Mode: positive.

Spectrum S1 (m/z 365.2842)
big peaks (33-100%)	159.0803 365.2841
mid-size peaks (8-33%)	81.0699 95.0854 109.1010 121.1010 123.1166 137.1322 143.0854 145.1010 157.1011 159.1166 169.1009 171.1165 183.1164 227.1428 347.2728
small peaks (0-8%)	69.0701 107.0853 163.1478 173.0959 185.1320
Best ion formula, uncertain: C26H37O+. (p = 0.77). tR 6.5 min.
Peak assignments: 365.2841 = precursor; 347.2728 = C26H35+; 227.1428 = C16H19O+; 185.1320 = C14H17+; 183.1164 = C14H15+; 173.0959 = C12H13O+; 171.1165 = C13H15+; 169.1009 = C13H13+; 163.1478 = C12H19+; 159.1166 = C12H15+; 159.0803 = C11H11O+; 157.1011 = C12H13+; 145.1010 = C11H13+; 143.0854 = C11H11+; 137.1322 = C10H17+; 109.1010 = C8H13+; 107.0853 = C8H11+; 95.0854 = C7H11+; 81.0699 = C6H9+; 69.0701 = C5H9+

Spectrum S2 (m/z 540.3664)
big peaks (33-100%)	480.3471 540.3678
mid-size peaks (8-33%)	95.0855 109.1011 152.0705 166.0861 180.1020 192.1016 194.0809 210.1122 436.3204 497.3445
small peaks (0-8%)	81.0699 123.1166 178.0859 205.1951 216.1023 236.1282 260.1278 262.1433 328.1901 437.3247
The ion is C33H50NO5+. (p = 0.94). tR 6.3 min.
Peak assignments: 540.3678 = precursor; 480.3471 = C31H46NO3+; 436.3204 = C29H42NO2+; 328.1901 = C20H26NO3+; 262.1433 = C15H20NO3+; 260.1278 = C15H18NO3+; 236.1282 = C13H18NO3+; 216.1023 = C13H14NO2+; 210.1122 = C11H16NO3+; 205.1951 = C15H25+; 194.0809 = C10H12NO3+; 192.1016 = C11H14NO2+; 180.1020 = C10H14NO2+; 178.0859 = C10H12NO2+; 166.0861 = C9H12NO2+; 152.0705 = C8H10NO2+; 109.1011 = C8H13+; 95.0855 = C7H11+; 81.0699 = C6H9+

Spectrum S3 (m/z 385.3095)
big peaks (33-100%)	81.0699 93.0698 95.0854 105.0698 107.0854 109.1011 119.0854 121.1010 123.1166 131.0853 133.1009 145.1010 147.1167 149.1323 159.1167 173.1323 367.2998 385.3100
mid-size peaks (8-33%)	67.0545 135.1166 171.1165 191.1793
The ion is C26H41O2+. (p = 1.00). tR 6.3 min.
Peak assignments: 385.3100 = precursor; 367.2998 = C26H39O+; 191.1793 = C14H23+; 173.1323 = C13H17+; 171.1165 = C13H15+; 159.1167 = C12H15+; 149.1323 = C11H17+; 147.1167 = C11H15+; 145.1010 = C11H13+; 131.0853 = C10H11+; 119.0854 = C9H11+; 109.1011 = C8H13+; 107.0854 = C8H11+; 105.0698 = C8H9+; 95.0854 = C7H11+; 93.0698 = C7H9+; 81.0699 = C6H9+; 67.0545 = C5H7+

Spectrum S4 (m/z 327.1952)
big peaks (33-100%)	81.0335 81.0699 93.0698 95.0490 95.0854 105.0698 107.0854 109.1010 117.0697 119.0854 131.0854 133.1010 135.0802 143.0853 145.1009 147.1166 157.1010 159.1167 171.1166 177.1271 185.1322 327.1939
The ion is C21H27O3+. (p = 1.00). tR 6.5 min.
Peak assignments: 327.1939 = precursor; 185.1322 = C14H17+; 177.1271 = C12H17O+; 171.1166 = C13H15+; 159.1167 = C12H15+; 157.1010 = C12H13+; 147.1166 = C11H15+; 145.1009 = C11H13+; 143.0853 = C11H11+; 135.0802 = C9H11O+; 131.0854 = C10H11+; 119.0854 = C9H11+; 117.0697 = C9H9+; 109.1010 = C8H13+; 107.0854 = C8H11+; 105.0698 = C8H9+; 95.0854 = C7H11+; 95.0490 = C6H7O+; 93.0698 = C7H9+; 81.0699 = C6H9+; 81.0335 = C5H5O+

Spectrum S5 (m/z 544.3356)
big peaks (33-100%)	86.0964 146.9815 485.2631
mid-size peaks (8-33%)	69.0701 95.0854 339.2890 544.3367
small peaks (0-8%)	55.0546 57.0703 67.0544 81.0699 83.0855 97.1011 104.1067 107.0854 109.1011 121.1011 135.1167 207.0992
Lipid LPC 18:1 (C26H52NO7P, [M+Na]+); chains and positions are not fixed. (p = 0.90). tR 6.3 min.
Peak assignments: 544.3367 = precursor; 485.2631 = C23H43NaO7P+; 339.2890 = C21H39O3+; 146.9815 = C2H5NaO4P+; 109.1011 = C8H13+; 97.1011 = C7H13+; 95.0854 = C7H11+; 86.0964 = C5H12N+; 83.0855 = C6H11+; 81.0699 = C6H9+; 69.0701 = C5H9+

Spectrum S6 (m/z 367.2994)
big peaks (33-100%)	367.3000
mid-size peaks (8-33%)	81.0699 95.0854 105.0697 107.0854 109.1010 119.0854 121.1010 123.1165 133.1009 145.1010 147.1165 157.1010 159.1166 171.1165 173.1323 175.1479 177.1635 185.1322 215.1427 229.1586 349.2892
The ion is C26H39O+. (p = 0.92). tR 6.2 min.
Peak assignments: 367.3000 = precursor; 349.2892 = C26H37+; 229.1586 = C16H21O+; 215.1427 = C15H19O+; 185.1322 = C14H17+; 177.1635 = C13H21+; 175.1479 = C13H19+; 173.1323 = C13H17+; 171.1165 = C13H15+; 159.1166 = C12H15+; 157.1010 = C12H13+; 147.1165 = C11H15+; 145.1010 = C11H13+; 119.0854 = C9H11+; 109.1010 = C8H13+; 107.0854 = C8H11+; 105.0697 = C8H9+; 95.0854 = C7H11+; 81.0699 = C6H9+

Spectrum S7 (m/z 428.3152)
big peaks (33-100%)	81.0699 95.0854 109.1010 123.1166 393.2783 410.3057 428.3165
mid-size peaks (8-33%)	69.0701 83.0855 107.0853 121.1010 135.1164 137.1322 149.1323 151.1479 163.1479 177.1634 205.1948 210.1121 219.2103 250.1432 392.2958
The ion is C27H42NO3+. (p = 0.99). tR 6.3 min.
Peak assignments: 428.3165 = precursor; 410.3057 = C27H40NO2+; 393.2783 = C27H37O2+; 392.2958 = C27H38NO+; 250.1432 = C14H20NO3+; 219.2103 = C16H27+; 210.1121 = C11H16NO3+; 205.1948 = C15H25+; 177.1634 = C13H21+; 163.1479 = C12H19+; 151.1479 = C11H19+; 149.1323 = C11H17+; 137.1322 = C10H17+; 109.1010 = C8H13+; 107.0853 = C8H11+; 95.0854 = C7H11+; 83.0855 = C6H11+; 81.0699 = C6H9+; 69.0701 = C5H9+

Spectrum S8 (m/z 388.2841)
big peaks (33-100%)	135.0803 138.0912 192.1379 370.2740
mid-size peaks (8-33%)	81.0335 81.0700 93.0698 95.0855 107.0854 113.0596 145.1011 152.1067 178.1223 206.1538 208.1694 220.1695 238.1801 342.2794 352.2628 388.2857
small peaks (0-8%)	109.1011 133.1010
The ion is C24H38NO3+. (p = 0.98). tR 6.3 min.
Peak assignments: 388.2857 = precursor; 370.2740 = C24H36NO2+; 352.2628 = C24H34NO+; 342.2794 = C23H36NO+; 238.1801 = C14H24NO2+; 220.1695 = C14H22NO+; 208.1694 = C13H22NO+; 206.1538 = C13H20NO+; 192.1379 = C12H18NO+; 178.1223 = C11H16NO+; 152.1067 = C9H14NO+; 145.1011 = C11H13+; 138.0912 = C8H12NO+; 135.0803 = C9H11O+; 113.0596 = C6H9O2+; 109.1011 = C8H13+; 107.0854 = C8H11+; 95.0855 = C7H11+; 93.0698 = C7H9+; 81.0700 = C6H9+; 81.0335 = C5H5O+

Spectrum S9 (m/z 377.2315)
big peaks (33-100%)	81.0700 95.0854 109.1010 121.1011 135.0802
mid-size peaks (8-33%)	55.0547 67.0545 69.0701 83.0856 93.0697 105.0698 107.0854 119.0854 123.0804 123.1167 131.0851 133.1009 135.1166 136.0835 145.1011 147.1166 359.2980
The ion is C22H33O5+. (p = 1.00). tR 6.4 min.
Peak assignments: 147.1166 = C11H15+; 145.1011 = C11H13+; 135.0802 = C9H11O+; 131.0851 = C10H11+; 123.0804 = C8H11O+; 119.0854 = C9H11+; 109.1010 = C8H13+; 107.0854 = C8H11+; 105.0698 = C8H9+; 95.0854 = C7H11+; 93.0697 = C7H9+; 83.0856 = C6H11+; 81.0700 = C6H9+; 69.0701 = C5H9+; 67.0545 = C5H7+; 55.0547 = C4H7+

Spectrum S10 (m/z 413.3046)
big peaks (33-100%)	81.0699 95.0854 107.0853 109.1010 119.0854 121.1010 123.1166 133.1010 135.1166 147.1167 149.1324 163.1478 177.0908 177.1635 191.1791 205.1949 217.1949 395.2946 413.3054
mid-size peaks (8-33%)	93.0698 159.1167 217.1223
The ion is C27H41O3+. (p = 1.00). tR 6.5 min.
Peak assignments: 413.3054 = precursor; 395.2946 = C27H39O2+; 217.1949 = C16H25+; 217.1223 = C14H17O2+; 205.1949 = C15H25+; 191.1791 = C14H23+; 177.1635 = C13H21+; 177.0908 = C11H13O2+; 163.1478 = C12H19+; 159.1167 = C12H15+; 149.1324 = C11H17+; 147.1167 = C11H15+; 119.0854 = C9H11+; 109.1010 = C8H13+; 107.0853 = C8H11+; 95.0854 = C7H11+; 93.0698 = C7H9+; 81.0699 = C6H9+

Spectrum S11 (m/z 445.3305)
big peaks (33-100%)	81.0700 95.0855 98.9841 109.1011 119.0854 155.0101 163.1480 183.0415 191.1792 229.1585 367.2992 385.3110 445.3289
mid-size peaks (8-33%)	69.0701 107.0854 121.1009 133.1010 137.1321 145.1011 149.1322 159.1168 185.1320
The ion is C28H45O4+. (p = 1.00). tR 6.5 min.
Peak assignments: 445.3289 = precursor; 385.3110 = C26H41O2+; 367.2992 = C26H39O+; 229.1585 = C16H21O+; 191.1792 = C14H23+; 185.1320 = C14H17+; 163.1480 = C12H19+; 159.1168 = C12H15+; 149.1322 = C11H17+; 145.1011 = C11H13+; 137.1321 = C10H17+; 119.0854 = C9H11+; 109.1011 = C8H13+; 107.0854 = C8H11+; 95.0855 = C7H11+; 81.0700 = C6H9+; 69.0701 = C5H9+

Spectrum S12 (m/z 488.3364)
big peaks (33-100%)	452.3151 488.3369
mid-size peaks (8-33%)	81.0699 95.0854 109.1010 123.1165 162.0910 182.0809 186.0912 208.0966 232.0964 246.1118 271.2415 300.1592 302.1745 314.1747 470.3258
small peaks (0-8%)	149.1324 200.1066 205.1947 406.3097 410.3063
The ion is C29H46NO5+. (p = 1.00). tR 6.3 min.
Peak assignments: 488.3369 = precursor; 470.3258 = C29H44NO4+; 452.3151 = C29H42NO3+; 410.3063 = C27H40NO2+; 406.3097 = C28H40NO+; 314.1747 = C19H24NO3+; 302.1745 = C18H24NO3+; 300.1592 = C18H22NO3+; 271.2415 = C20H31+; 246.1118 = C14H16NO3+; 232.0964 = C13H14NO3+; 208.0966 = C11H14NO3+; 205.1947 = C15H25+; 200.1066 = C13H14NO+; 186.0912 = C12H12NO+; 182.0809 = C9H12NO3+; 162.0910 = C10H12NO+; 149.1324 = C11H17+; 109.1010 = C8H13+; 95.0854 = C7H11+; 81.0699 = C6H9+

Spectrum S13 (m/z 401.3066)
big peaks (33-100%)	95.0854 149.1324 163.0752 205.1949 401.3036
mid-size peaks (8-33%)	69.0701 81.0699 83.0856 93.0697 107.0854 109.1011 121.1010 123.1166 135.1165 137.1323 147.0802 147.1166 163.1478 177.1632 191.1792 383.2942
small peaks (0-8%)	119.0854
The ion is C26H41O3+. (p = 1.00). tR 6.4 min.
Peak assignments: 401.3036 = precursor; 383.2942 = C26H39O2+; 205.1949 = C15H25+; 191.1792 = C14H23+; 177.1632 = C13H21+; 163.1478 = C12H19+; 163.0752 = C10H11O2+; 149.1324 = C11H17+; 147.1166 = C11H15+; 147.0802 = C10H11O+; 137.1323 = C10H17+; 119.0854 = C9H11+; 109.1011 = C8H13+; 107.0854 = C8H11+; 95.0854 = C7H11+; 93.0697 = C7H9+; 83.0856 = C6H11+; 81.0699 = C6H9+; 69.0701 = C5H9+

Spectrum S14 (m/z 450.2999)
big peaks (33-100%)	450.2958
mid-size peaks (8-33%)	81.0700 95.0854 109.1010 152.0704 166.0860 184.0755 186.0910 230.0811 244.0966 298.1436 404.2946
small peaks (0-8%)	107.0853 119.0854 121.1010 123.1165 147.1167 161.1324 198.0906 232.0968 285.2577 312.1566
Unassigned. tR 6.2 min.

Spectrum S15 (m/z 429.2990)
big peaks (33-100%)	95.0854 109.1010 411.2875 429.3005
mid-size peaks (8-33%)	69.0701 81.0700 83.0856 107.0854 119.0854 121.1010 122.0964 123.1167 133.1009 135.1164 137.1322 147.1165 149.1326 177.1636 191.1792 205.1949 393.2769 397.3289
The ion is C27H41O4+. (p = 0.99). tR 6.5 min.
Peak assignments: 429.3005 = precursor; 205.1949 = C15H25+; 191.1792 = C14H23+; 177.1636 = C13H21+; 149.1326 = C11H17+; 147.1165 = C11H15+; 137.1322 = C10H17+; 119.0854 = C9H11+; 109.1010 = C8H13+; 107.0854 = C8H11+; 95.0854 = C7H11+; 83.0856 = C6H11+; 81.0700 = C6H9+; 69.0701 = C5H9+

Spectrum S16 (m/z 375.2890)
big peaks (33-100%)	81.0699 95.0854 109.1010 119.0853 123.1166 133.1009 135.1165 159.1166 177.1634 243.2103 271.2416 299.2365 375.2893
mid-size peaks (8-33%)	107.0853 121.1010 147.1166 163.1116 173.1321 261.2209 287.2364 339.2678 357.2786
The ion is C24H39O3+. (p = 1.00). tR 6.4 min.
Peak assignments: 375.2893 = precursor; 357.2786 = C24H37O2+; 339.2678 = C24H35O+; 299.2365 = C21H31O+; 287.2364 = C20H31O+; 271.2416 = C20H31+; 261.2209 = C18H29O+; 243.2103 = C18H27+; 177.1634 = C13H21+; 173.1321 = C13H17+; 163.1116 = C11H15O+; 159.1166 = C12H15+; 147.1166 = C11H15+; 119.0853 = C9H11+; 109.1010 = C8H13+; 107.0853 = C8H11+; 95.0854 = C7H11+; 81.0699 = C6H9+

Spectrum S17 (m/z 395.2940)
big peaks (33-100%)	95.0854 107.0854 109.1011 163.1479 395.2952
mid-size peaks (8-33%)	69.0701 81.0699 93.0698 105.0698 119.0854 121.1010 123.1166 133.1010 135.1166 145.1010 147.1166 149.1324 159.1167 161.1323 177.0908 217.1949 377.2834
The ion is C27H39O2+. (p = 1.00). tR 6.3 min.
Peak assignments: 395.2952 = precursor; 377.2834 = C27H37O+; 217.1949 = C16H25+; 177.0908 = C11H13O2+; 163.1479 = C12H19+; 161.1323 = C12H17+; 159.1167 = C12H15+; 149.1324 = C11H17+; 147.1166 = C11H15+; 145.1010 = C11H13+; 119.0854 = C9H11+; 109.1011 = C8H13+; 107.0854 = C8H11+; 105.0698 = C8H9+; 95.0854 = C7H11+; 93.0698 = C7H9+; 81.0699 = C6H9+; 69.0701 = C5H9+

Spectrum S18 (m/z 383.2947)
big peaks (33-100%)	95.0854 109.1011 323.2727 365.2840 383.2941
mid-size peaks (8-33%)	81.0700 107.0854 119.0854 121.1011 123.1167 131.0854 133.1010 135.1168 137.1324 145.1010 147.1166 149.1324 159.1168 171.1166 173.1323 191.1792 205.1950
The ion is C26H39O2+. (p = 1.00). tR 6.4 min.
Peak assignments: 383.2941 = precursor; 365.2840 = C26H37O+; 323.2727 = C24H35+; 205.1950 = C15H25+; 191.1792 = C14H23+; 173.1323 = C13H17+; 171.1166 = C13H15+; 159.1168 = C12H15+; 149.1324 = C11H17+; 147.1166 = C11H15+; 145.1010 = C11H13+; 137.1324 = C10H17+; 131.0854 = C10H11+; 119.0854 = C9H11+; 109.1011 = C8H13+; 107.0854 = C8H11+; 95.0854 = C7H11+; 81.0700 = C6H9+

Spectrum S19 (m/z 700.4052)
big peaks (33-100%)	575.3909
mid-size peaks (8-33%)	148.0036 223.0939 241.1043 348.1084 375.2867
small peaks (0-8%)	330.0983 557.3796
Unassigned. tR 6.3 min.

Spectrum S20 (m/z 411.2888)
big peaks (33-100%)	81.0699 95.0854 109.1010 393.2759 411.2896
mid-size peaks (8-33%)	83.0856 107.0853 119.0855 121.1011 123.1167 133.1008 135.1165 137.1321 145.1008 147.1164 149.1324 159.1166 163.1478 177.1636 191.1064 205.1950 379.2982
The ion is C27H39O3+. (p = 1.00). tR 6.5 min.
Peak assignments: 411.2896 = precursor; 205.1950 = C15H25+; 191.1064 = C12H15O2+; 177.1636 = C13H21+; 163.1478 = C12H19+; 159.1166 = C12H15+; 149.1324 = C11H17+; 147.1164 = C11H15+; 145.1008 = C11H13+; 137.1321 = C10H17+; 119.0855 = C9H11+; 109.1010 = C8H13+; 107.0853 = C8H11+; 95.0854 = C7H11+; 83.0856 = C6H11+; 81.0699 = C6H9+

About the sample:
Source given for the study: environmental samples
Mass spectrometer: Q Exactive
Study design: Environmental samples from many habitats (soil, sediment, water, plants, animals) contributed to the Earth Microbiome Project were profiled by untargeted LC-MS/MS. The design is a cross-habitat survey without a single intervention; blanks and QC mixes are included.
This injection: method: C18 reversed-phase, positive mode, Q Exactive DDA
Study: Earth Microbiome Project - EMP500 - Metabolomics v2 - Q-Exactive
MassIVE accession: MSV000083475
